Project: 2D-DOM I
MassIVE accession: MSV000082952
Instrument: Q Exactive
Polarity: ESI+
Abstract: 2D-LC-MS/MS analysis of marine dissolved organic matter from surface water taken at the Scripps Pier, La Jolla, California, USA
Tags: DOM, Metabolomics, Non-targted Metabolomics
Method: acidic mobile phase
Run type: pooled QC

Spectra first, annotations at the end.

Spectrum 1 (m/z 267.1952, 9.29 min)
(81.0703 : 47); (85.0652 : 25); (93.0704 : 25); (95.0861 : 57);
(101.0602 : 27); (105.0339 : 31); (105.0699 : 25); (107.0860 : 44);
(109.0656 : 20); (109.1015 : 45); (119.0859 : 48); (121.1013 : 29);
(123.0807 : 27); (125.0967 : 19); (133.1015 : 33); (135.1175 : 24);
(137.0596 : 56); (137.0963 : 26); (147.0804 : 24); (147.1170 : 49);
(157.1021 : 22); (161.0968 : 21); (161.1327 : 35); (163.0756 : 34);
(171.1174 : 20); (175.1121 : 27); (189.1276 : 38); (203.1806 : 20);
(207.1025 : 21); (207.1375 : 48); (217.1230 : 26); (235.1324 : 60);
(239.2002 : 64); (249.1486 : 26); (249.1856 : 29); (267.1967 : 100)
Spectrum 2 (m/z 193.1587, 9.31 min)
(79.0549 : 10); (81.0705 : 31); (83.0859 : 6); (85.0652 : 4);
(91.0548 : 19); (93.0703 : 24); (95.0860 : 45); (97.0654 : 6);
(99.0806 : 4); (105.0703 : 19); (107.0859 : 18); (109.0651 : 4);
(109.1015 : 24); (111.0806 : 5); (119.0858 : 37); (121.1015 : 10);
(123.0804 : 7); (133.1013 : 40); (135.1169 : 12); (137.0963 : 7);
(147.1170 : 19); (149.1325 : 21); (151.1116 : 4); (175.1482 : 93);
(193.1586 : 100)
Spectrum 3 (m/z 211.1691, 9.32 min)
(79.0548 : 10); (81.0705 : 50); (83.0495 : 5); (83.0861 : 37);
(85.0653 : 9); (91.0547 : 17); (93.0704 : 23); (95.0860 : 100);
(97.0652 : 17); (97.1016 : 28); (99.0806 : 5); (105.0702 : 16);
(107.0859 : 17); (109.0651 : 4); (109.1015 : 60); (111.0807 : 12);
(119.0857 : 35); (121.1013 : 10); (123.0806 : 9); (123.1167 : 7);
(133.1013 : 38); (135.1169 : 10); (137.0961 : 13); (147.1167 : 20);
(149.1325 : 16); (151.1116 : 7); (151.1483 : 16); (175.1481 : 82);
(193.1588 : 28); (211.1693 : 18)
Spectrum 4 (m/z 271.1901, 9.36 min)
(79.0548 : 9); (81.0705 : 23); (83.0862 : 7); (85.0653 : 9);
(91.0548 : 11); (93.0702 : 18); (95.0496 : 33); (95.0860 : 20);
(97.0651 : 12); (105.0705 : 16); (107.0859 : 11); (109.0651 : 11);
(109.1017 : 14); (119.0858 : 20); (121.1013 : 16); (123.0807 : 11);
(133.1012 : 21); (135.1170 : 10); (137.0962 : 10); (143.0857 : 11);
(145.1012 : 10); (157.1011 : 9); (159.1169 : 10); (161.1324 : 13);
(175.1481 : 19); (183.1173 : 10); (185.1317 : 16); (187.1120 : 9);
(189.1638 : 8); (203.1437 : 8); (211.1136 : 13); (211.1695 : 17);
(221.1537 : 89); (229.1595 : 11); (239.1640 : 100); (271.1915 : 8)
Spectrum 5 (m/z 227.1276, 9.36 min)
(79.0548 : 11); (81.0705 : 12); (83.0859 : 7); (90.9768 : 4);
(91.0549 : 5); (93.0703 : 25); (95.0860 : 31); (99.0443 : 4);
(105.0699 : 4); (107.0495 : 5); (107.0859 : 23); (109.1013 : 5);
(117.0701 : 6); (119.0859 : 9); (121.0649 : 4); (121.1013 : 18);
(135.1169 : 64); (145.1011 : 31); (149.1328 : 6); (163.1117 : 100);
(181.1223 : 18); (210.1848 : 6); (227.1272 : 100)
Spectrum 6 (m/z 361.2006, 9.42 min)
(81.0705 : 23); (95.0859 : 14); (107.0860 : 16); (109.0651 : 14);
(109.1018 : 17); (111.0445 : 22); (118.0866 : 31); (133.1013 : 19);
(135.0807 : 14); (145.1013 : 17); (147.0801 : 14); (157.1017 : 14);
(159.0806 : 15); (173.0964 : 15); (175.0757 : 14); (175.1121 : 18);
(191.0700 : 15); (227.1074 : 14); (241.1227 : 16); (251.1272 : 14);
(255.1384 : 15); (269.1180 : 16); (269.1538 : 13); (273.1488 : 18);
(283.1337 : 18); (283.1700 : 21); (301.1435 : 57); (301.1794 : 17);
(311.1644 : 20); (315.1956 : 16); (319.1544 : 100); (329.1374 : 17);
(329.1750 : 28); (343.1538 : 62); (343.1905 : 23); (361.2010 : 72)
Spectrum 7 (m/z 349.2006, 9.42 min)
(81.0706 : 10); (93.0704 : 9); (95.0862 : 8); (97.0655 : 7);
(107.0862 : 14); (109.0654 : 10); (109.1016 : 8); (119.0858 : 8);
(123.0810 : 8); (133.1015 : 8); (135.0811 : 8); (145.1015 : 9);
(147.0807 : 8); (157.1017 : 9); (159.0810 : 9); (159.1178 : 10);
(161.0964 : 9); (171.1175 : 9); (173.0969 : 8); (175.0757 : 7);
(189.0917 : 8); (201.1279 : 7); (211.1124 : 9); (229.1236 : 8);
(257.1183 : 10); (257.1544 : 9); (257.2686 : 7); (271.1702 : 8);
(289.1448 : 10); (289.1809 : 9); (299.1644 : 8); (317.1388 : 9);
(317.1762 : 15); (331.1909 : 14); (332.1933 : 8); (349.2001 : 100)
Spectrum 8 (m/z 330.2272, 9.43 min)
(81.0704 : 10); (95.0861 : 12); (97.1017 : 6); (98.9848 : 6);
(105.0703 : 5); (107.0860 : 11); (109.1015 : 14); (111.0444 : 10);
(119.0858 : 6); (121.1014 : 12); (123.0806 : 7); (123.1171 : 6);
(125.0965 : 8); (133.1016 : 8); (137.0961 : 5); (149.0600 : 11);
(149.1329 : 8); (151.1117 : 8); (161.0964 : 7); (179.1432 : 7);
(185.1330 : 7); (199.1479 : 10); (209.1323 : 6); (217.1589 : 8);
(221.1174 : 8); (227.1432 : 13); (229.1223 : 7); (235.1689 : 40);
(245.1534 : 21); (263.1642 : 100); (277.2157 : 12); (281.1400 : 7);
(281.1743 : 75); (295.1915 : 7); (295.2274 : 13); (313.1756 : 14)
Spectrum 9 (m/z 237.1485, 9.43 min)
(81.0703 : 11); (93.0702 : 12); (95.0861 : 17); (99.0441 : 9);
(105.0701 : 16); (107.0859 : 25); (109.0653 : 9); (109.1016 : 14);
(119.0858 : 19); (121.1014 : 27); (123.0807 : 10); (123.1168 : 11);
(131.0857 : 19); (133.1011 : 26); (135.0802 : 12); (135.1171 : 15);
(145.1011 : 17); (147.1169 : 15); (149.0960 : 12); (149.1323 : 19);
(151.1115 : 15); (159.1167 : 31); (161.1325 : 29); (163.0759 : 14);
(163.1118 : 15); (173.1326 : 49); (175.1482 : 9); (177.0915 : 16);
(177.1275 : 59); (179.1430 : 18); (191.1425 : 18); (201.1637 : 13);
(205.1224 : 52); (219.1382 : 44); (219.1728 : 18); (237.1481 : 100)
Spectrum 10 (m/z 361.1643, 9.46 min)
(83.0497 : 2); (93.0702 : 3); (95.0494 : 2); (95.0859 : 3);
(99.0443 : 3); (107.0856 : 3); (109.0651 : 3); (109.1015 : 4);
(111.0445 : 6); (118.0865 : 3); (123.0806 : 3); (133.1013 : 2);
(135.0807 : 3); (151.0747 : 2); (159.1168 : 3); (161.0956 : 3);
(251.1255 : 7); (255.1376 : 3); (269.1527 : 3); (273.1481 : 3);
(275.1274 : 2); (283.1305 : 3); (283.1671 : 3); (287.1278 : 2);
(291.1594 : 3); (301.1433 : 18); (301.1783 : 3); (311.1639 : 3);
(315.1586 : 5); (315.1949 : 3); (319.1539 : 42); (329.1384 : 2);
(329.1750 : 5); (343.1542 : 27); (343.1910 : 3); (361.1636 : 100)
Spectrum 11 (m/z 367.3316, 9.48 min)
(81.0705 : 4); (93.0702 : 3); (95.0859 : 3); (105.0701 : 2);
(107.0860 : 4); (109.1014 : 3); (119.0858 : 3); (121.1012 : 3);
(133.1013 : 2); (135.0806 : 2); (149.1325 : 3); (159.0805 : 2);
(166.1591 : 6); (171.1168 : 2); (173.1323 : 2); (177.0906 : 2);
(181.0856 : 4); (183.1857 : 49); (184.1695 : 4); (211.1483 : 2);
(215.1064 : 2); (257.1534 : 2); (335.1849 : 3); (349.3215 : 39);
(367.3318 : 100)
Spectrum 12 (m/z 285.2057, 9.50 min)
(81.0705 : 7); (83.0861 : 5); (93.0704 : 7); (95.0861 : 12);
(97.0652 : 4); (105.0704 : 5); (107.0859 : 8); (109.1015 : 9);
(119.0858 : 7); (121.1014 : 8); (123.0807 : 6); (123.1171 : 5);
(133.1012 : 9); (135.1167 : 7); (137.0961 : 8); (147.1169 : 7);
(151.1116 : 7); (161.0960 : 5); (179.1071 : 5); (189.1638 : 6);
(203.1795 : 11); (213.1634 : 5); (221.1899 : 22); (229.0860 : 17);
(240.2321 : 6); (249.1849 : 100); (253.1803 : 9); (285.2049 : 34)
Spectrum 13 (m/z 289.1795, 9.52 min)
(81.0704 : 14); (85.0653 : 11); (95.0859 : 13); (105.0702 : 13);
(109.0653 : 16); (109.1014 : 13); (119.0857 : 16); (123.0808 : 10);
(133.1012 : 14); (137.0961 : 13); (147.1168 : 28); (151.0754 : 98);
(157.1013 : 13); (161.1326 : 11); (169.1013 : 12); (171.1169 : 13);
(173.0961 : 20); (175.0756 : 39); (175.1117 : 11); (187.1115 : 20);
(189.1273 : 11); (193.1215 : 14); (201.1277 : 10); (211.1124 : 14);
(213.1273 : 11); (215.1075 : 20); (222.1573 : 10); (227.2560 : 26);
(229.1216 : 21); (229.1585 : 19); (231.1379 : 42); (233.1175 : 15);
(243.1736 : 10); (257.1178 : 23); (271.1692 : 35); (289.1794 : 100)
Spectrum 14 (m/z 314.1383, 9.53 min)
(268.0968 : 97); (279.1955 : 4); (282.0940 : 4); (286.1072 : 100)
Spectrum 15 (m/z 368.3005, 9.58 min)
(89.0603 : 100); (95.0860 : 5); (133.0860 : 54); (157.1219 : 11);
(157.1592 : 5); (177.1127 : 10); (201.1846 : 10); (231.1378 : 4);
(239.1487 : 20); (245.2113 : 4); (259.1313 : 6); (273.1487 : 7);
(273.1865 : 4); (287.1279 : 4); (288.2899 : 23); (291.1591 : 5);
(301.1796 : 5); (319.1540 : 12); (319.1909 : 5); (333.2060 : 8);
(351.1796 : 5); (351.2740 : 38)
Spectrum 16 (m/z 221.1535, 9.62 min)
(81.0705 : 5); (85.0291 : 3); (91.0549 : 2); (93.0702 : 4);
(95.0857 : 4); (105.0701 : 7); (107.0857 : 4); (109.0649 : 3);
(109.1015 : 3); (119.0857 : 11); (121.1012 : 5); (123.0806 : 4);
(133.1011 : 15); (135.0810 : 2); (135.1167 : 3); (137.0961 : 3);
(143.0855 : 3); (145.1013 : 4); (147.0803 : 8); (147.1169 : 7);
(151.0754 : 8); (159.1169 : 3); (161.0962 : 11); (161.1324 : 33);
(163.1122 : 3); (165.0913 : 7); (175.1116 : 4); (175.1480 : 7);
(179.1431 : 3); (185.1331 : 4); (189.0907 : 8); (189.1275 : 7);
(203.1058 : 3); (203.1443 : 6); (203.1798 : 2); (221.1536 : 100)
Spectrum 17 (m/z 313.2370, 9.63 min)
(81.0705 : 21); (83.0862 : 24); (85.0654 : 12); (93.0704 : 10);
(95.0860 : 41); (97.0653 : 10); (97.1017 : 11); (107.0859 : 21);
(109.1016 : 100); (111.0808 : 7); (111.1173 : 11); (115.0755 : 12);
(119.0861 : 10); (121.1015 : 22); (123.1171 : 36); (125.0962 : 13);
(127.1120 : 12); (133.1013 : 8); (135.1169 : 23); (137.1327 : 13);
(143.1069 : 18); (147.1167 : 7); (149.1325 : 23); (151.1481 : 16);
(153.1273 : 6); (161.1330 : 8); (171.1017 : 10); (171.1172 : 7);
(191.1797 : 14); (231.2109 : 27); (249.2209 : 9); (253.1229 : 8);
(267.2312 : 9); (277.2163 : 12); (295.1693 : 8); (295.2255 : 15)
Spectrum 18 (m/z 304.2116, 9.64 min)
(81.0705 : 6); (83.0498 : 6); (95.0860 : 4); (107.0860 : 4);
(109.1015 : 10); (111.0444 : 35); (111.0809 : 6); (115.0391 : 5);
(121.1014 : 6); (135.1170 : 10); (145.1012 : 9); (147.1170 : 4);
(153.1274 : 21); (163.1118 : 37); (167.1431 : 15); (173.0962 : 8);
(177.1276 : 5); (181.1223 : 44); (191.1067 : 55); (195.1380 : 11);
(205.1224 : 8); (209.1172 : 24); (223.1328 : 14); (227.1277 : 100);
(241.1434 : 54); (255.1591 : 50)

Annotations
1 (267.1952): The ion is C16H27O3+.
Assigned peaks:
  m/z 81.0703 C6H9+
  m/z 85.0652 C5H9O+
  m/z 93.0704 C7H9+
  m/z 95.0861 C7H11+
  m/z 101.0602 C5H9O2+
  m/z 105.0339 C7H5O+
  m/z 105.0699 C8H9+
  m/z 107.0860 C8H11+
  m/z 109.0656 C7H9O+
  m/z 109.1015 C8H13+
  m/z 119.0859 C9H11+
  m/z 121.1013 C9H13+
  m/z 123.0807 C8H11O+
  m/z 125.0967 C8H13O+
  m/z 133.1015 C10H13+
  m/z 135.1175 C10H15+
  m/z 137.0596 C8H9O2+
  m/z 137.0963 C9H13O+
  m/z 147.1170 C11H15+
  m/z 161.1327 C12H17+
  m/z 171.1174 C13H15+ loss of C3H12O3
  m/z 189.1276 C13H17O+ loss of C3H10O2
  m/z 203.1806 C15H23+ loss of CH2O2 + H2O
  m/z 207.1375 C13H19O2+ loss of C3H8O
  m/z 239.2002 C15H27O2+ loss of CO
  m/z 249.1856 C16H25O2+ loss of H2O
  m/z 267.1967 C16H27O3+ (precursor)
2 (193.1587): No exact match. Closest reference: FA 14:1 ([M+H-H2O]+ 209.1900), shifted by -16.0313 (-CH4). 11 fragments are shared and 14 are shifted. That gives C13H21O+. The formula is firmer than the structure. Possibly an in-source product of 3.
Assigned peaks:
  m/z 79.0549 C6H7+
  m/z 81.0705 C6H9+
  m/z 83.0859 C6H11+
  m/z 85.0652 C5H9O+
  m/z 91.0548 C7H7+
  m/z 93.0703 C7H9+
  m/z 95.0860 C7H11+ loss of C6H10O
  m/z 97.0654 C6H9O+ loss of C7H12
  m/z 99.0806 C6H11O+ loss of C7H10
  m/z 105.0703 C8H9+ loss of C5H12O
  m/z 107.0859 C8H11+ loss of C5H10O
  m/z 109.0651 C7H9O+ loss of C6H12
  m/z 109.1015 C8H13+ loss of C5H8O
  m/z 111.0806 C7H11O+ loss of C6H10
  m/z 119.0858 C9H11+ loss of C4H10O
  m/z 121.1015 C9H13+ loss of C4H8O
  m/z 123.0804 C8H11O+ loss of C5H10
  m/z 133.1013 C10H13+ loss of C3H8O
  m/z 135.1169 C10H15+ loss of C3H6O
  m/z 137.0963 C9H13O+ loss of C4H8
  m/z 147.1170 C11H15+ loss of C2H6O
  m/z 149.1325 C11H17+ loss of C2H4O
  m/z 175.1482 C13H19+ loss of H2O
  m/z 193.1586 C13H21O+ (precursor)
3 (211.1691): Level 3: related to the [M+H-H2O]+ ion of 3-hydroxylauric acid, CCCCCCCCCC(O)CC(=O)O, with +C (+12.0000 Da). (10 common, 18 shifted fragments) That gives C13H23O2+. The scaffold is a hypothesis. May be an in-source fragment of 4.
Assigned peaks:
  m/z 79.0548 C6H7+
  m/z 81.0705 C6H9+
  m/z 83.0495 C5H7O+
  m/z 83.0861 C6H11+
  m/z 85.0653 C5H9O+
  m/z 91.0547 C7H7+
  m/z 93.0704 C7H9+
  m/z 95.0860 C7H11+
  m/z 97.0652 C6H9O+
  m/z 97.1016 C7H13+
  m/z 99.0806 C6H11O+
  m/z 105.0702 C8H9+
  m/z 107.0859 C8H11+
  m/z 109.0651 C7H9O+
  m/z 109.1015 C8H13+
  m/z 111.0807 C7H11O+
  m/z 121.1013 C9H13+ loss of C4H10O2
  m/z 123.0806 C8H11O+ loss of C5H12O
  m/z 123.1167 C9H15+ loss of C4H8O2
  m/z 133.1013 C10H13+ loss of C3H10O2
  m/z 135.1169 C10H15+ loss of C3H8O2
  m/z 137.0961 C9H13O+ loss of C4H10O
  m/z 147.1167 C11H15+ loss of C2H8O2
  m/z 149.1325 C11H17+ loss of C2H6O2
  m/z 151.1116 C10H15O+ loss of C3H8O
  m/z 151.1483 C11H19+ loss of C2H4O2
  m/z 175.1481 C13H19+ loss of 2 H2O
  m/z 193.1588 C13H21O+ loss of H2O
  m/z 211.1693 C13H23O2+ (precursor)
4 (271.1901): Ion C15H27O4+, likely [M+H]+ of C15H26O4; structure open.
Assigned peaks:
  m/z 79.0548 C6H7+
  m/z 81.0705 C6H9+
  m/z 83.0862 C6H11+
  m/z 85.0653 C5H9O+
  m/z 91.0548 C7H7+
  m/z 93.0702 C7H9+
  m/z 95.0496 C6H7O+
  m/z 95.0860 C7H11+
  m/z 97.0651 C6H9O+
  m/z 105.0705 C8H9+
  m/z 107.0859 C8H11+
  m/z 109.0651 C7H9O+
  m/z 109.1017 C8H13+
  m/z 119.0858 C9H11+
  m/z 121.1013 C9H13+
  m/z 123.0807 C8H11O+
  m/z 133.1012 C10H13+
  m/z 135.1170 C10H15+
  m/z 137.0962 C9H13O+
  m/z 143.0857 C11H11+
  m/z 145.1012 C11H13+
  m/z 157.1011 C12H13+
  m/z 159.1169 C12H15+
  m/z 161.1324 C12H17+
  m/z 175.1481 C13H19+ loss of C2H8O4
  m/z 183.1173 C14H15+ loss of CH12O4
  m/z 187.1120 C13H15O+ loss of C2H12O3
  m/z 189.1638 C14H21+ loss of CH6O4
  m/z 203.1437 C14H19O+ loss of CH8O3
  m/z 211.1695 C13H23O2+ loss of C2H4O2
  m/z 221.1537 C14H21O2+ loss of CH6O2
  m/z 239.1640 C14H23O3+ loss of CH4O
  m/z 271.1915 C15H27O4+ (precursor)
5 (227.1276): The ion is C12H19O4+. Estimated probability 1.00.
Assigned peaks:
  m/z 79.0548 C6H7+
  m/z 81.0705 C6H9+
  m/z 83.0859 C6H11+
  m/z 91.0549 C7H7+
  m/z 93.0703 C7H9+
  m/z 95.0860 C7H11+
  m/z 99.0443 C5H7O2+
  m/z 105.0699 C8H9+
  m/z 107.0495 C7H7O+
  m/z 107.0859 C8H11+
  m/z 109.1013 C8H13+
  m/z 117.0701 C9H9+
  m/z 119.0859 C9H11+
  m/z 121.0649 C8H9O+
  m/z 121.1013 C9H13+
  m/z 135.1169 C10H15+ loss of C2H4O4
  m/z 145.1011 C11H13+ loss of CH6O4
  m/z 149.1328 C11H17+ loss of CH2O4
  m/z 163.1117 C11H15O+ loss of CH2O2 + H2O
  m/z 181.1223 C11H17O2+ loss of CH2O2
  m/z 227.1272 C12H19O4+ (precursor)
6 (361.2006): The ion is C21H29O5+.
Assigned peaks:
  m/z 81.0705 C6H9+
  m/z 95.0859 C7H11+
  m/z 107.0860 C8H11+
  m/z 109.0651 C7H9O+
  m/z 109.1018 C8H13+
  m/z 111.0445 C6H7O2+
  m/z 133.1013 C10H13+
  m/z 135.0807 C9H11O+
  m/z 145.1013 C11H13+
  m/z 147.0801 C10H11O+
  m/z 157.1017 C12H13+
  m/z 159.0806 C11H11O+
  m/z 173.0964 C12H13O+
  m/z 175.0757 C11H11O2+
  m/z 175.1121 C12H15O+
  m/z 191.0700 C11H11O3+
  m/z 227.1074 C15H15O2+
  m/z 241.1227 C16H17O2+
  m/z 255.1384 C17H19O2+
  m/z 269.1538 C18H21O2+ loss of C3H8O3
  m/z 273.1488 C17H21O3+ loss of C4H8O2
  m/z 283.1337 C18H19O3+ loss of C3H10O2
  m/z 283.1700 C19H23O2+ loss of C2H6O3
  m/z 301.1435 C18H21O4+ loss of C3H8O
  m/z 311.1644 C20H23O3+ loss of CH6O2
  m/z 315.1956 C20H27O3+ loss of CH2O2
  m/z 319.1544 C18H23O5+ loss of C3H6
  m/z 329.1750 C20H25O4+ loss of CH4O
  m/z 343.1905 C21H27O4+ loss of H2O
  m/z 361.2010 C21H29O5+ (precursor)
7 (349.2006): The ion is C20H29O5+.
Assigned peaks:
  m/z 81.0706 C6H9+
  m/z 93.0704 C7H9+
  m/z 95.0862 C7H11+
  m/z 97.0655 C6H9O+
  m/z 107.0862 C8H11+
  m/z 109.0654 C7H9O+
  m/z 109.1016 C8H13+
  m/z 119.0858 C9H11+
  m/z 123.0810 C8H11O+
  m/z 133.1015 C10H13+
  m/z 135.0811 C9H11O+
  m/z 145.1015 C11H13+
  m/z 147.0807 C10H11O+
  m/z 157.1017 C12H13+
  m/z 159.0810 C11H11O+
  m/z 159.1178 C12H15+
  m/z 161.0964 C11H13O+
  m/z 171.1175 C13H15+
  m/z 173.0969 C12H13O+
  m/z 175.0757 C11H11O2+
  m/z 189.0917 C12H13O2+
  m/z 201.1279 C14H17O+
  m/z 229.1236 C15H17O2+
  m/z 257.1544 C17H21O2+ loss of C3H8O3
  m/z 271.1702 C18H23O2+ loss of C2H6O3
  m/z 289.1448 C17H21O4+ loss of C3H8O
  m/z 289.1809 C18H25O3+ loss of C2H4O2
  m/z 299.1644 C19H23O3+ loss of CH6O2
  m/z 317.1762 C19H25O4+ loss of CH4O
  m/z 331.1909 C20H27O4+ loss of H2O
  m/z 349.2001 C20H29O5+ (precursor)
8 (330.2272): Ion C17H32NO5+, likely [M+NH4]+ of C17H28O5; structure open. Estimated probability 0.97.
Assigned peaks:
  m/z 81.0704 C6H9+
  m/z 95.0861 C7H11+
  m/z 97.1017 C7H13+
  m/z 105.0703 C8H9+
  m/z 107.0860 C8H11+
  m/z 109.1015 C8H13+
  m/z 111.0444 C6H7O2+
  m/z 119.0858 C9H11+
  m/z 121.1014 C9H13+
  m/z 123.0806 C8H11O+
  m/z 123.1171 C9H15+
  m/z 125.0965 C8H13O+
  m/z 133.1016 C10H13+
  m/z 137.0961 C9H13O+
  m/z 149.0600 C9H9O2+
  m/z 149.1329 C11H17+
  m/z 151.1117 C10H15O+
  m/z 161.0964 C11H13O+
  m/z 179.1432 C12H19O+
  m/z 185.1330 C14H17+
  m/z 199.1479 C15H19+
  m/z 217.1589 C15H21O+
  m/z 227.1432 C16H19O+
  m/z 235.1689 C15H23O2+ loss of C2H9NO3
  m/z 245.1534 C16H21O2+ loss of CH11NO3
  m/z 263.1642 C16H23O3+ loss of CH9NO2
  m/z 295.1915 C17H27O4+ loss of H2O + NH3
9 (237.1485): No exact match. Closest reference: 6-Oxocativic acid, CC1=CC(=O)C2C(C)(C)CCCC2(C)C1CCC(C)CC(=O)O ([M+H]+ 321.2424), shifted by -84.0939 (-C6H12). 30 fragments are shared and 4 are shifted. Ion C14H21O3+, neutral C14H20O3. The link is tentative.
Assigned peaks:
  m/z 81.0703 C6H9+
  m/z 93.0702 C7H9+
  m/z 95.0861 C7H11+
  m/z 105.0701 C8H9+
  m/z 107.0859 C8H11+
  m/z 109.0653 C7H9O+
  m/z 109.1016 C8H13+
  m/z 119.0858 C9H11+
  m/z 121.1014 C9H13+
  m/z 123.0807 C8H11O+
  m/z 123.1168 C9H15+
  m/z 131.0857 C10H11+
  m/z 133.1011 C10H13+
  m/z 135.0802 C9H11O+
  m/z 135.1171 C10H15+
  m/z 145.1011 C11H13+ loss of C3H8O3
  m/z 147.1169 C11H15+ loss of C3H6O3
  m/z 149.0960 C10H13O+ loss of C4H8O2
  m/z 149.1323 C11H17+ loss of C3H4O3
  m/z 151.1115 C10H15O+ loss of C4H6O2
  m/z 159.1167 C12H15+ loss of C2H6O3
  m/z 161.1325 C12H17+ loss of C2H4O3
  m/z 163.0759 C10H11O2+ loss of C4H10O
  m/z 163.1118 C11H15O+ loss of C3H6O2
  m/z 173.1326 C13H17+ loss of CH2O2 + H2O
  m/z 175.1482 C13H19+ loss of CH2O3
  m/z 177.1275 C12H17O+ loss of C2H4O2
  m/z 179.1430 C12H19O+ loss of C2H2O2
  m/z 219.1382 C14H19O2+ loss of H2O
  m/z 237.1481 C14H21O3+ (precursor)
10 (361.1643): Ion C20H25O6+, likely [M+H]+ of C20H24O6; structure open. Estimated probability 0.84.
Assigned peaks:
  m/z 83.0497 C5H7O+
  m/z 93.0702 C7H9+
  m/z 95.0494 C6H7O+
  m/z 95.0859 C7H11+
  m/z 99.0443 C5H7O2+
  m/z 107.0856 C8H11+
  m/z 109.0651 C7H9O+
  m/z 109.1015 C8H13+
  m/z 111.0445 C6H7O2+
  m/z 123.0806 C8H11O+
  m/z 133.1013 C10H13+
  m/z 135.0807 C9H11O+
  m/z 159.1168 C12H15+
  m/z 161.0956 C11H13O+
  m/z 255.1376 C17H19O2+
  m/z 287.1278 C17H19O4+ loss of C3H6O2
  m/z 291.1594 C17H23O4+ loss of C3H2O2
  m/z 301.1433 C18H21O4+ loss of C2H4O2
  m/z 319.1539 C18H23O5+ loss of C2H2O
  m/z 329.1384 C19H21O5+ loss of CH4O
  m/z 343.1542 C20H23O5+ loss of H2O
  m/z 361.1636 C20H25O6+ (precursor)
11 (367.3316): Ion formula probably C22H43N2O2+. Estimated probability 0.90.
Assigned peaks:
  m/z 81.0705 C6H9+
  m/z 93.0702 C7H9+
  m/z 95.0859 C7H11+
  m/z 105.0701 C8H9+
  m/z 107.0860 C8H11+
  m/z 109.1014 C8H13+
  m/z 119.0858 C9H11+
  m/z 121.1012 C9H13+
  m/z 133.1013 C10H13+
  m/z 135.0806 C9H11O+
  m/z 149.1325 C11H17+
  m/z 159.0805 C11H11O+
  m/z 166.1591 C11H20N+
  m/z 171.1168 C13H15+
  m/z 173.1323 C13H17+
  m/z 177.0906 C11H13O2+
  m/z 183.1857 C11H23N2+
  m/z 184.1695 C11H22NO+
  m/z 349.3215 C22H41N2O+ loss of H2O
  m/z 367.3318 C22H43N2O2+ (precursor)
12 (285.2057): The ion is C16H29O4+.
Assigned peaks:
  m/z 81.0705 C6H9+
  m/z 83.0861 C6H11+
  m/z 93.0704 C7H9+
  m/z 95.0861 C7H11+
  m/z 97.0652 C6H9O+
  m/z 105.0704 C8H9+
  m/z 107.0859 C8H11+
  m/z 109.1015 C8H13+
  m/z 119.0858 C9H11+
  m/z 121.1014 C9H13+
  m/z 123.0807 C8H11O+
  m/z 123.1171 C9H15+
  m/z 133.1012 C10H13+
  m/z 135.1167 C10H15+
  m/z 137.0961 C9H13O+
  m/z 147.1169 C11H15+
  m/z 151.1116 C10H15O+
  m/z 189.1638 C14H21+ loss of C2H8O4
  m/z 203.1795 C15H23+ loss of CH6O4
  m/z 213.1634 C16H21+ loss of H8O4
  m/z 221.1899 C15H25O+ loss of CH2O2 + H2O
  m/z 249.1849 C16H25O2+ loss of 2 H2O
  m/z 253.1803 C15H25O3+ loss of CH4O
  m/z 285.2049 C16H29O4+ (precursor)
13 (289.1795): The ion is C18H25O3+. Estimated probability 1.00.
Assigned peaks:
  m/z 81.0704 C6H9+
  m/z 85.0653 C5H9O+
  m/z 95.0859 C7H11+
  m/z 105.0702 C8H9+
  m/z 109.0653 C7H9O+
  m/z 109.1014 C8H13+
  m/z 119.0857 C9H11+
  m/z 123.0808 C8H11O+
  m/z 133.1012 C10H13+
  m/z 137.0961 C9H13O+
  m/z 147.1168 C11H15+
  m/z 151.0754 C9H11O2+
  m/z 157.1013 C12H13+
  m/z 161.1326 C12H17+
  m/z 169.1013 C13H13+
  m/z 171.1169 C13H15+
  m/z 173.0961 C12H13O+
  m/z 175.0756 C11H11O2+
  m/z 175.1117 C12H15O+
  m/z 187.1115 C13H15O+
  m/z 189.1273 C13H17O+
  m/z 201.1277 C14H17O+ loss of C4H8O2
  m/z 211.1124 C15H15O+ loss of C3H10O2
  m/z 213.1273 C15H17O+ loss of C3H8O2
  m/z 215.1075 C14H15O2+ loss of C4H10O
  m/z 229.1585 C16H21O+ loss of C2H4O2
  m/z 231.1379 C15H19O2+ loss of C3H6O
  m/z 233.1175 C14H17O3+ loss of C4H8
  m/z 271.1692 C18H23O2+ loss of H2O
  m/z 289.1794 C18H25O3+ (precursor)
14 (314.1383): Coumarin 314, CCOC(=O)c1cc2cc3c4c(c2oc1=O)CCCN4CCC3; C18H19NO4, [M+H]+. No standard was run. Class: Coumarins and derivatives. Estimated probability 0.91.
Assigned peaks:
  m/z 268.0968 C16H14NO3+ loss of C2H6O
  m/z 286.1072 C16H16NO4+ loss of C2H4
Structure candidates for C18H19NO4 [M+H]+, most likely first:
  0.91 Coumarin 314, CCOC(=O)c1cc2cc3c4c(c2oc1=O)CCCN4CCC3
  0.09 other
15 (368.3005): The ion is C18H42NO6+. Class: Organooxygen compounds.
Assigned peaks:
  m/z 89.0603 C4H9O2+
  m/z 95.0860 C7H11+
  m/z 133.0860 C6H13O3+
  m/z 157.1219 C9H17O2+
  m/z 157.1592 C10H21O+
  m/z 177.1127 C8H17O4+
  m/z 201.1846 C12H25O2+
  m/z 239.1487 C10H23O6+
  m/z 288.2899 C17H38NO2+ loss of CH4O4
  m/z 351.2740 C18H39O6+ loss of NH3
16 (221.1535): The ion is C14H21O2+.
Assigned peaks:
  m/z 81.0705 C6H9+
  m/z 85.0291 C4H5O2+
  m/z 91.0549 C7H7+
  m/z 93.0702 C7H9+
  m/z 95.0857 C7H11+
  m/z 105.0701 C8H9+
  m/z 107.0857 C8H11+
  m/z 109.0649 C7H9O+
  m/z 109.1015 C8H13+
  m/z 119.0857 C9H11+
  m/z 121.1012 C9H13+
  m/z 123.0806 C8H11O+ loss of C6H10O
  m/z 133.1011 C10H13+ loss of C4H8O2
  m/z 135.0810 C9H11O+ loss of C5H10O
  m/z 135.1167 C10H15+ loss of C4H6O2
  m/z 137.0961 C9H13O+ loss of C5H8O
  m/z 143.0855 C11H11+ loss of C3H10O2
  m/z 145.1013 C11H13+ loss of C3H8O2
  m/z 147.0803 C10H11O+ loss of C4H10O
  m/z 147.1169 C11H15+ loss of C3H6O2
  m/z 151.0754 C9H11O2+ loss of C5H10
  m/z 159.1169 C12H15+ loss of C2H6O2
  m/z 161.0962 C11H13O+ loss of C3H8O
  m/z 161.1324 C12H17+ loss of C2H4O2
  m/z 163.1122 C11H15O+ loss of C3H6O
  m/z 165.0913 C10H13O2+ loss of C4H8
  m/z 175.1116 C12H15O+ loss of C2H6O
  m/z 175.1480 C13H19+ loss of CH2O2
  m/z 179.1431 C12H19O+ loss of C2H2O
  m/z 185.1331 C14H17+ loss of 2 H2O
  m/z 189.1275 C13H17O+ loss of CH4O
  m/z 203.1443 C14H19O+ loss of H2O
  m/z 221.1536 C14H21O2+ (precursor)
17 (313.2370): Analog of Nephrosteranic acid (CCCCCCCCCCCC1OC(=O)C(C)C1C(=O)O); mass difference +14.0157, +CH2. 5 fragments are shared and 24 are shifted. Likely C18H32O4, observed as [M+H]+. The scaffold is a hypothesis.
Assigned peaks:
  m/z 81.0705 C6H9+
  m/z 83.0862 C6H11+
  m/z 93.0704 C7H9+
  m/z 95.0860 C7H11+
  m/z 97.0653 C6H9O+
  m/z 97.1017 C7H13+
  m/z 107.0859 C8H11+
  m/z 109.1016 C8H13+
  m/z 111.0808 C7H11O+
  m/z 111.1173 C8H15+
  m/z 119.0861 C9H11+
  m/z 121.1015 C9H13+
  m/z 123.1171 C9H15+
  m/z 125.0962 C8H13O+
  m/z 133.1013 C10H13+
  m/z 135.1169 C10H15+
  m/z 137.1327 C10H17+
  m/z 147.1167 C11H15+
  m/z 149.1325 C11H17+
  m/z 151.1481 C11H19+
  m/z 161.1330 C12H17+
  m/z 191.1797 C14H23+
  m/z 231.2109 C17H27+ loss of CH6O4
  m/z 277.2163 C18H29O2+ loss of 2 H2O
18 (304.2116): Ion C15H30NO5+, likely [M+NH4]+ of C15H26O5; structure open. Estimated probability 0.90.
Assigned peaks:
  m/z 81.0705 C6H9+
  m/z 83.0498 C5H7O+
  m/z 95.0860 C7H11+
  m/z 107.0860 C8H11+
  m/z 109.1015 C8H13+
  m/z 111.0444 C6H7O2+
  m/z 111.0809 C7H11O+
  m/z 115.0391 C5H7O3+
  m/z 121.1014 C9H13+
  m/z 135.1170 C10H15+
  m/z 145.1012 C11H13+
  m/z 147.1170 C11H15+
  m/z 153.1274 C10H17O+
  m/z 163.1118 C11H15O+
  m/z 167.1431 C11H19O+
  m/z 173.0962 C12H13O+
  m/z 177.1276 C12H17O+
  m/z 191.1067 C12H15O2+
  m/z 195.1380 C12H19O2+
  m/z 205.1224 C13H17O2+ loss of C2H13NO3
  m/z 209.1172 C12H17O3+ loss of C3H13NO2
  m/z 223.1328 C13H19O3+ loss of C2H11NO2
  m/z 227.1277 C12H19O4+ loss of C3H11NO
  m/z 241.1434 C13H21O4+ loss of C2H9NO
  m/z 255.1591 C14H23O4+ loss of CH7NO
